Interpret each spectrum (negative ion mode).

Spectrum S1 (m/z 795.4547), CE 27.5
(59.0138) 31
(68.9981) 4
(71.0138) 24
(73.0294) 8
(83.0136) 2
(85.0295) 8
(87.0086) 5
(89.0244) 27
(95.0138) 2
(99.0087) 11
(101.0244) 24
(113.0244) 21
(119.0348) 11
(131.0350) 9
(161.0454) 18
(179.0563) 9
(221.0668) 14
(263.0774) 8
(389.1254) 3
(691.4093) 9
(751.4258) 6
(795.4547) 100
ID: C42H67O14-; most likely C42H68O14 as [M-H]-. No structure assigned.

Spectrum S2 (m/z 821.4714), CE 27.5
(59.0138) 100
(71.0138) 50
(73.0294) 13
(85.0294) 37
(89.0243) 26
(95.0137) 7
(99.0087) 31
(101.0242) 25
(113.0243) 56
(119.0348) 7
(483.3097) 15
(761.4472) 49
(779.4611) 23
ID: The ion is C44H69O14-.

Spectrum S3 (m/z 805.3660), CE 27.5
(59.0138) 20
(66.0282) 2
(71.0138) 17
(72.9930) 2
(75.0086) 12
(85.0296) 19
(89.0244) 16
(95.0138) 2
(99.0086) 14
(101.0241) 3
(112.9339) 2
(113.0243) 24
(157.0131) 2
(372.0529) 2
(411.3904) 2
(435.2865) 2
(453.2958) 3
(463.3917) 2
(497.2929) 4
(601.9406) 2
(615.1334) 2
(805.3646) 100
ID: C41H57O16-; most likely C41H58O16 as [M-H]-. No structure assigned.

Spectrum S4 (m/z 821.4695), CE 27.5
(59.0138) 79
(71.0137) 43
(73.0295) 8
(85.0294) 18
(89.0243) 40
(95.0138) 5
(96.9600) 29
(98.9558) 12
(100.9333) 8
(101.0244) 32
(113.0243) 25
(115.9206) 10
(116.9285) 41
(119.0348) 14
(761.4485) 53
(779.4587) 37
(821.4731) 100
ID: The ion is C44H69O14-.

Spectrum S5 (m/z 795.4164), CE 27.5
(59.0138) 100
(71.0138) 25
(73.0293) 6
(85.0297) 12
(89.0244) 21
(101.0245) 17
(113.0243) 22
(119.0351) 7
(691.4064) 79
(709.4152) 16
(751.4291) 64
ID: C41H63O15-; most likely C41H64O15 as [M-H]-. No structure assigned.

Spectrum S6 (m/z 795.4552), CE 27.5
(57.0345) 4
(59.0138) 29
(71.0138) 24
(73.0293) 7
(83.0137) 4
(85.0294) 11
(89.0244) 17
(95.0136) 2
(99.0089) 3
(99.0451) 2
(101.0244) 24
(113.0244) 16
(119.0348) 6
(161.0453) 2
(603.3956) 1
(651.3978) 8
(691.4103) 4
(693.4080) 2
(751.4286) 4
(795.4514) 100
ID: C42H67O14-; most likely C42H68O14 as [M-H]-. No structure assigned.

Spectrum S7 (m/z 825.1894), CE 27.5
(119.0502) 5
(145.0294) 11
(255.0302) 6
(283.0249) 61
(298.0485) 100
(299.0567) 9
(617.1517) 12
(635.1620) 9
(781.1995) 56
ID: C39H37O20-; most likely C39H38O20 as [M-H]-. No structure assigned.

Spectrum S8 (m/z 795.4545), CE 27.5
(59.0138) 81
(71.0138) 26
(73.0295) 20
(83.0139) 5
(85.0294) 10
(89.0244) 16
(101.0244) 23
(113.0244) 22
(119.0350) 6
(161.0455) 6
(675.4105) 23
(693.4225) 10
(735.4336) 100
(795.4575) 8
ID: The ion is C42H67O14-.

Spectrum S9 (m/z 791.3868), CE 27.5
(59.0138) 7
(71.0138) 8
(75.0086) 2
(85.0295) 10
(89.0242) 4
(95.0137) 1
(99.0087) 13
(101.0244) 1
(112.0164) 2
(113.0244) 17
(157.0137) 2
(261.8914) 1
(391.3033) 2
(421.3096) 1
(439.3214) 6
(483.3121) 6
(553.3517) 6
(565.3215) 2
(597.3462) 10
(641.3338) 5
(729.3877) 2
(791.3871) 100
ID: C41H59O15-; most likely C41H60O15 as [M-H]-. No structure assigned.

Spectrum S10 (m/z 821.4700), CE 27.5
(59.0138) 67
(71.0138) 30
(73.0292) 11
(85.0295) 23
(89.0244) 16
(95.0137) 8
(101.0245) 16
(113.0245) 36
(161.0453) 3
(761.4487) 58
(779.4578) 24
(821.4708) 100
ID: The ion is C44H69O14-.

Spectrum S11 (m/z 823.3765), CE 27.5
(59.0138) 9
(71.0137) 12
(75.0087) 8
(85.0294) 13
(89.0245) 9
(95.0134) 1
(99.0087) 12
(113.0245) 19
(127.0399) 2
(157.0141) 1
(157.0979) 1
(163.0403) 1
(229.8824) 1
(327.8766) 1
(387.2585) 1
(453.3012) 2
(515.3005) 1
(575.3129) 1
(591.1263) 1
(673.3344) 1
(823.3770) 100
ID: C41H59O17-; most likely C41H60O17 as [M-H]-. No structure assigned.

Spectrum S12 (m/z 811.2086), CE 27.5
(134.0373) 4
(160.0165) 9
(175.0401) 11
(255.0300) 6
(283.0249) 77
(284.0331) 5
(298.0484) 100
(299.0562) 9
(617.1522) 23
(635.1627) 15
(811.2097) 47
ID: C39H39O19-; most likely C39H40O19 as [M-H]-. No structure assigned. Likely class: Flavonoids.

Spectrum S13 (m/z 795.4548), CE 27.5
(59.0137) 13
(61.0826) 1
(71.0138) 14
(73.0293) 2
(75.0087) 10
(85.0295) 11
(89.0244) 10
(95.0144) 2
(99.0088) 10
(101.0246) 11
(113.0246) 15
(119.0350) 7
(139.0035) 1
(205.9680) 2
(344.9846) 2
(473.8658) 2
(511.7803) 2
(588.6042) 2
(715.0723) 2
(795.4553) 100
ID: C42H67O14-; most likely C42H68O14 as [M-H]-. No structure assigned. Likely class: Prenol lipids.

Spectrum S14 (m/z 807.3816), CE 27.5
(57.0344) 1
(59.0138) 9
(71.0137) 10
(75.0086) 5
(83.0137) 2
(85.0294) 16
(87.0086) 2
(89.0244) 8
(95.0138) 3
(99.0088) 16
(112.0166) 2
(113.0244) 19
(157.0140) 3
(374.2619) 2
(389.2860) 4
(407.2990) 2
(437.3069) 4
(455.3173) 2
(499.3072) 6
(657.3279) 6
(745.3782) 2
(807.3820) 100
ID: C41H59O16-; most likely C41H60O16 as [M-H]-. No structure assigned.

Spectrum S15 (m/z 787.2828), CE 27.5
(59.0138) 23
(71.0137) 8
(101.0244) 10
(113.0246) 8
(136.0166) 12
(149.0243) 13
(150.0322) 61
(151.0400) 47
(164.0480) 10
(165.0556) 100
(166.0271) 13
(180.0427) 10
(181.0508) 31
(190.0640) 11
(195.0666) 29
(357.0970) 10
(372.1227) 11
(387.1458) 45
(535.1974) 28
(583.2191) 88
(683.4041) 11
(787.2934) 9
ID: C39H47O17-; most likely C39H48O17 as [M-H]-. No structure assigned.

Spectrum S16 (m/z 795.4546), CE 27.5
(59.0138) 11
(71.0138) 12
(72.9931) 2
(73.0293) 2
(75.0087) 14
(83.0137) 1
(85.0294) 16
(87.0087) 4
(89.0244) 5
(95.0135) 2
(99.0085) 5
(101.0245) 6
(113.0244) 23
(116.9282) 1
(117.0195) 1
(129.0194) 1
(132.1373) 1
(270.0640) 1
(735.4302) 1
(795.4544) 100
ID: C42H67O14-; most likely C42H68O14 as [M-H]-. No structure assigned. Likely class: Prenol lipids.

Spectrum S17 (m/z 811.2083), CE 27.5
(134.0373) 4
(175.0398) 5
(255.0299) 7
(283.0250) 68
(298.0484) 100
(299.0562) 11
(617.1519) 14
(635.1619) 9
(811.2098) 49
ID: C39H39O19-; most likely C39H40O19 as [M-H]-. No structure assigned.

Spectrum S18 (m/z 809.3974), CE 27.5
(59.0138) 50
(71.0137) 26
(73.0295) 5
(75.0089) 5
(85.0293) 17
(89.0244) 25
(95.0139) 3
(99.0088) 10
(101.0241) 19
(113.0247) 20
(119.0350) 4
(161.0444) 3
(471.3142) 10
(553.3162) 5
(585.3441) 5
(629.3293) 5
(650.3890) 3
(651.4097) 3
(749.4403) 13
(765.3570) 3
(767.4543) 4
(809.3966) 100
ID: C41H61O16-; most likely C41H62O16 as [M-H]-. No structure assigned.

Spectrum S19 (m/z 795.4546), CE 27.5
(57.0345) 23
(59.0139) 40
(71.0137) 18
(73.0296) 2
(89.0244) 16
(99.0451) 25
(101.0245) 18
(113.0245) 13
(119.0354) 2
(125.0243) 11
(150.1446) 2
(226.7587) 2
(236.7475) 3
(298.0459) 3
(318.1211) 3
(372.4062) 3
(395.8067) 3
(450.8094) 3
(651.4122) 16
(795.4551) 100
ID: C42H67O14-; most likely C42H68O14 as [M-H]-. No structure assigned.

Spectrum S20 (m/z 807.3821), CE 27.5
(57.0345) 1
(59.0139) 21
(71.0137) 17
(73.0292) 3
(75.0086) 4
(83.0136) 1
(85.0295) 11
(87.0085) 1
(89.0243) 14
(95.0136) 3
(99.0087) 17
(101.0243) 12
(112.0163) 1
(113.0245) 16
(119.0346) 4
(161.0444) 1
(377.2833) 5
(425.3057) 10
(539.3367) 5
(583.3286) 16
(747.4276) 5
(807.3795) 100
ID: C41H59O16-; most likely C41H60O16 as [M-H]-. No structure assigned.

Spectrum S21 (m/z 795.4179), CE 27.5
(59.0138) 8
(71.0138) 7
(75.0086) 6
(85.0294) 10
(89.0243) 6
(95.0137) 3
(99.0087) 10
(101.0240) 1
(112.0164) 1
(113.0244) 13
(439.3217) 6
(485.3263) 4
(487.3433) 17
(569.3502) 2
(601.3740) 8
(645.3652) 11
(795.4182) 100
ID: C41H63O15-; most likely C41H64O15 as [M-H]-. No structure assigned.
Ranked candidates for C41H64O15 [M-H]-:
  CC1(C)CCC2(C(=O)O)CCC3(C)C(=CCC4C5(C)CC(O)C(OC6OC(C(=O)O)C(O)C(OC7OCC(O)C(O)C7O)C6O)C(C)(CO)C5CCC43C)C2C1 (in silico): 7%
  CC1(C)CCC2(C(=O)O)CCC3(C)C(=CCC4C5(C)CC(O)C(OC6OC(C(=O)O)C(O)C(O)C6OC6OCC(O)C(O)C6O)C(C)(CO)C5CCC43C)C2C1 (in silico): 7%
  not listed: 86%

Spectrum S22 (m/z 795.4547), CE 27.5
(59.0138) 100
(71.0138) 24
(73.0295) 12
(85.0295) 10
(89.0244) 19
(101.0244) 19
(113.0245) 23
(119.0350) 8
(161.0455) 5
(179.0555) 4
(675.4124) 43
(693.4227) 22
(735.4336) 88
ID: The ion is C42H67O14-.

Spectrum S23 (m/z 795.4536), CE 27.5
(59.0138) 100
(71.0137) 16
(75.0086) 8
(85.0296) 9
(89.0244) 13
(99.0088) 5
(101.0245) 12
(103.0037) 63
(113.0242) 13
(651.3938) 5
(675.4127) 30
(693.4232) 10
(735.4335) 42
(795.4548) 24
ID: The ion is C42H67O14-.

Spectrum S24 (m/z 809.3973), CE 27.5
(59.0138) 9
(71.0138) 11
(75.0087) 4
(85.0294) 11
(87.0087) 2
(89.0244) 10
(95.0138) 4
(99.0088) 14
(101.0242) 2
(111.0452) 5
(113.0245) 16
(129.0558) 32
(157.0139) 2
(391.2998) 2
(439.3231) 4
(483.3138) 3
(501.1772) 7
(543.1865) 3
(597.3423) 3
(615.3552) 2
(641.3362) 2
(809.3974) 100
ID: C41H61O16-; most likely C41H62O16 as [M-H]-. No structure assigned.

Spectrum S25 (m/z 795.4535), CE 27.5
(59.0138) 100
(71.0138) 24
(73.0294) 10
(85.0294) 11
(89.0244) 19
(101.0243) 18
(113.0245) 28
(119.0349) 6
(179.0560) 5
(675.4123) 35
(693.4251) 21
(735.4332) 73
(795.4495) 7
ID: The ion is C42H67O14-.

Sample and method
Study organism: Astragalus membranaceus
Instrument: Q Exactive
Data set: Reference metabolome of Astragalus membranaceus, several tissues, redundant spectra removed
